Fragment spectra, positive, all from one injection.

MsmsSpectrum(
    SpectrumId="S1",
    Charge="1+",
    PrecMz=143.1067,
    data=[(83.0494,4,"C5H7O+ loss of C3H8O"),(85.0641,7,"C5H9O+ loss of C3H6O"),(88.0710,4),(97.1001,12,"C7H13+ loss of CH2O2"),(98.1028,4),(107.0862,19,"C8H11+ loss of 2 H2O"),(108.0940,4),(108.1085,4),(118.9617,4),(124.0433,4),(125.0639,5),(125.0964,57,"C8H13O+ loss of H2O"),(126.0686,5),(143.1070,100,"C8H15O2+ (precursor)")]
)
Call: Likely formula C8H14O2 ([M+H]+, ion C8H15O2+). Estimated probability 0.91. RT 1.4 min.
Structure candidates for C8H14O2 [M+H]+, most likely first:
- CCCC1CCCC(=O)O1 (0.20)
- gamma-Octanolactone, CCCCC1CCC(=O)O1 (0.12)
- other (0.68)

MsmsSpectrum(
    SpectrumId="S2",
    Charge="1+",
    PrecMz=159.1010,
    data=[(85.0268,11),(95.0846,16,"C7H11+ loss of CH2O2 + H2O"),(97.0306,13),(97.0637,51,"C6H9O+ loss of C2H6O2"),(98.0704,10),(99.0839,11),(113.0629,11),(123.0802,12,"C8H11O+ loss of 2 H2O"),(124.9861,11),(126.0440,11),(129.0210,12),(141.0910,100,"C8H13O2+ loss of H2O"),(142.0940,15),(159.1013,46,"C8H15O3+ (precursor)")]
)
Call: Composition C8H15O3+; not identified further. Estimated probability 0.94. RT 1.7 min.

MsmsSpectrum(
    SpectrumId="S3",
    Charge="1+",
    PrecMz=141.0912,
    data=[(82.0254,11),(95.0901,10),(97.0639,95,"C6H9O+ loss of C2H4O"),(98.0649,11),(98.9554,10),(99.0444,10,"C5H7O2+ loss of C3H6"),(108.9619,10),(113.0960,23,"C7H13O+ loss of CO"),(114.0954,18),(123.0803,27,"C8H11O+ loss of H2O"),(126.0308,12),(130.0257,13),(130.0461,11),(141.0906,100,"C8H13O2+ (precursor)")]
)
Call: Composition C8H13O2+; not identified further. Estimated probability 0.98. RT 1.9 min.

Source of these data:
Source given for the study: environmental samples
Mass spectrometer: maXis
This injection: material: house surface swab; setting: houses along an urbanization gradient, Amazon
Project: Amazon urbanization - housing analysis
